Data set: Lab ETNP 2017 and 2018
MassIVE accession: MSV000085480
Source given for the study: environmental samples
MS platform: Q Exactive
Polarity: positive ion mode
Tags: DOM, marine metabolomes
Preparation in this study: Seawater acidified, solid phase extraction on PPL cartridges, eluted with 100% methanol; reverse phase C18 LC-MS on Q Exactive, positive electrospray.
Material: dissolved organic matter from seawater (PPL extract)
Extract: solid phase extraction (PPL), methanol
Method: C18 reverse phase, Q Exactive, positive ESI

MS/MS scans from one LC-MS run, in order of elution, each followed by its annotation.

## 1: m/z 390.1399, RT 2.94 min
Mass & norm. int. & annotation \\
175.076 & 18 & C11H11O2+ \\
217.086 & 21 & C13H13O3+ loss of C3H11NO7 \\
221.081 & 20 & C12H13O4+ loss of C4H11NO6 \\
235.096 & 23 & C13H15O4+ loss of C3H9NO6 \\
245.082 & 25 & C14H13O4+ loss of C2H11NO6 \\
247.097 & 22 & C14H15O4+ loss of C2H9NO6 \\
249.076 & 19 & C13H13O5+ loss of C3H11NO5 \\
263.092 & 43 & C14H15O5+ loss of C2H9NO5 \\
273.076 & 19 & C15H13O5+ loss of CH11NO5 \\
291.086 & 53 & C15H15O6+ loss of CH9NO4 \\
291.122 & 35 &  \\
309.096 & 87 & C15H17O7+ loss of CH7NO3 \\
309.133 & 27 &  \\
319.081 & 30 & C16H15O7+ loss of H9NO3 \\
319.118 & 28 &  \\
327.105 & 46 &  \\
337.091 & 83 & C16H17O8+ loss of 2 H2O + NH3 \\
337.129 & 50 &  \\
355.102 & 100 & C16H19O9+ loss of H2O + NH3 \\
355.139 & 37 &  \\
372.152 & 23 &  \\
373.108 & 29 &  \\
Result: Ion C16H24NO10+, likely [M+NH4]+ of C16H20O10; structure open.

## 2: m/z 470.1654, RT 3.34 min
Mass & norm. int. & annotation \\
225.091 & 22 & C15H13O2+ \\
239.107 & 24 & C16H15O2+ \\
297.112 & 24 & C18H17O4+ loss of C3H11NO7 \\
299.128 & 25 & C18H19O4+ loss of C3H9NO7 \\
325.107 & 30 & C19H17O5+ loss of C2H11NO6 \\
329.102 & 25 & C18H17O6+ loss of C3H11NO5 \\
343.118 & 51 & C19H19O6+ loss of C2H9NO5 \\
347.121 & 25 & C14H21NO9+• \\
353.102 & 30 & C20H17O6+ loss of CH11NO5 \\
361.130 & 29 & C19H21O7+ loss of C2H7NO4 \\
371.112 & 54 & C20H19O7+ loss of CH9NO4 \\
371.151 & 26 &  \\
375.111 & 23 &  \\
389.123 & 76 & C20H21O8+ loss of CH7NO3 \\
399.108 & 28 & C21H19O8+ loss of H9NO3 \\
407.137 & 55 &  \\
417.113 & 70 &  \\
417.160 & 34 &  \\
435.128 & 100 & C21H23O10+ loss of H2O + NH3 \\
447.347 & 25 &  \\
452.159 & 39 &  \\
453.141 & 66 & C21H25O11+ loss of NH3 \\
Result: Ion formula C21H28NO11+; adduct and structure open.

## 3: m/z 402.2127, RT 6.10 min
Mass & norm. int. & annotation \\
85.029 & 44 & C4H5O2+ \\
95.049 & 35 & C6H7O+ \\
153.091 & 38 & C9H13O2+ \\
167.070 & 43 & C9H11O3+ \\
169.086 & 94 & C9H13O3+ \\
199.096 & 35 & C10H15O4+ \\
261.111 & 36 &  \\
289.144 & 37 & C17H21O4+ loss of C2H11NO4 \\
303.123 & 30 & C17H19O5+ loss of C2H13NO3 \\
303.160 & 32 & C18H23O4+ loss of CH9NO4 \\
307.117 & 42 & C16H19O6+ loss of C3H13NO2 \\
307.154 & 38 & C17H23O5+ loss of C2H9NO3 \\
321.133 & 46 & C17H21O6+ loss of C2H11NO2 \\
321.170 & 72 & C18H25O5+ loss of CH7NO3 \\
335.149 & 31 & C18H23O6+ loss of CH9NO2 \\
339.145 & 58 & C17H23O7+ loss of C2H9NO \\
349.128 & 38 &  \\
349.165 & 81 & C19H25O6+ loss of 2 H2O + NH3 \\
353.127 & 38 &  \\
353.156 & 36 &  \\
367.138 & 79 &  \\
367.177 & 100 & C19H27O7+ loss of H2O + NH3 \\
Result: Ion C19H32NO8+, likely [M+NH4]+ of C19H28O8; structure open.

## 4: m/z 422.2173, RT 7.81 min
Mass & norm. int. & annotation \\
157.101 & 5 & C12H13+ \\
171.117 & 10 & C13H15+ \\
183.117 & 10 & C14H15+ \\
217.123 & 4 & C14H17O2+ \\
257.117 & 10 & C16H17O3+ loss of C6H15NO4 \\
275.128 & 12 & C16H19O4+ loss of C6H13NO3 \\
281.154 & 5 & C19H21O2+ loss of C3H11NO5 \\
299.162 & 4 &  \\
313.179 & 5 & C20H25O3+ loss of C2H7NO4 \\
323.164 & 5 & C21H23O3+ loss of CH9NO4 \\
327.159 & 5 & C20H23O4+ loss of C2H9NO3 \\
341.174 & 17 & C21H25O4+ loss of CH7NO3 \\
341.210 & 6 &  \\
345.170 & 100 & C20H25O5+ loss of C2H7NO2 \\
359.185 & 16 & C21H27O5+ loss of CH5NO2 \\
369.169 & 12 & C22H25O5+ loss of 2 H2O + NH3 \\
369.209 & 8 &  \\
373.165 & 4 & C21H25O6+ loss of CH7NO \\
387.178 & 28 &  \\
387.219 & 10 &  \\
405.190 & 44 & C22H29O7+ loss of NH3 \\
422.217 & 17 & C22H32NO7+ (precursor) \\
Result: Ion C22H32NO7+, likely [M+NH4]+ of C22H28O7; structure open.

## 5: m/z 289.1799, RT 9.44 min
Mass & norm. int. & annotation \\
90.977 & 19 &  \\
119.085 & 7 & C9H11+ loss of C9H14O3 \\
121.101 & 8 & C9H13+ loss of C9H12O3 \\
133.101 & 8 & C10H13+ loss of C8H12O3 \\
143.085 & 8 & C11H11+ loss of C7H14O3 \\
145.101 & 8 & C11H13+ loss of C7H12O3 \\
159.080 & 8 & C11H11O+ loss of C7H14O2 \\
159.117 & 16 & C12H15+ loss of C6H10O3 \\
161.096 & 8 &  \\
171.117 & 50 & C13H15+ loss of C5H10O3 \\
173.096 & 20 & C12H13O+ loss of C6H12O2 \\
183.117 & 12 & C14H15+ loss of C4H10O3 \\
185.132 & 14 & C14H17+ loss of C4H8O3 \\
187.112 & 17 & C13H15O+ loss of C5H10O2 \\
189.128 & 8 & C13H17O+ loss of C5H8O2 \\
215.106 & 16 & C14H15O2+ loss of C4H10O \\
225.164 & 18 & C17H21+ loss of CH2O2 + H2O \\
229.123 & 14 & C15H17O2+ loss of C3H8O \\
229.159 & 36 & C16H21O+ loss of C2H4O2 \\
243.174 & 32 & C17H23O+ loss of CH2O2 \\
271.169 & 62 & C18H23O2+ loss of H2O \\
289.179 & 100 & C18H25O3+ (precursor) \\
Result: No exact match. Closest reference: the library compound, C=C1C(=O)OC2C1CCC(C)C(CCC(=O)O)C2(C)O ([M+H-2H2O]+ 247.1329), shifted by +42.0470 (+C3H6). That gives C18H25O3+. The link is tentative.
